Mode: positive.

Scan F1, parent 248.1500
mz 60.0813 abund 14 <C3H10N+>
mz 80.9482 abund 21
mz 85.0287 abund 100 <C4H5O2+>
mz 86.0320 abund 5
mz 87.0443 abund 6 <C4H7O2+>
mz 96.9220 abund 7
mz 103.0393 abund 16 <C4H7O3+>
mz 114.0666 abund 8
mz 118.0867 abund 91 <C5H12NO2+>
mz 132.0774 abund 5
mz 144.1026 abund 4 <C7H14NO2+>
mz 147.0144 abund 4
mz 150.0555 abund 5 <C8H8NO2+ loss of C3H14O3>
mz 184.9704 abund 6
mz 189.0252 abund 5
mz 189.0766 abund 14 <C8H13O5+ loss of C3H9N>
mz 191.0410 abund 5
mz 202.9812 abund 5
mz 248.1498 abund 64 <C11H22NO5+ precursor>
Annotation: Level 3: CAR 4:0;O | C11H21NO5 | [M+H]+. tR 0.4 min.

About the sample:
Sample origin: Mus musculus
Mass spectrometer: Q Exactive
Study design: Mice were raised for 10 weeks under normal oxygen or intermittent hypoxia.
Material: aorta
Title: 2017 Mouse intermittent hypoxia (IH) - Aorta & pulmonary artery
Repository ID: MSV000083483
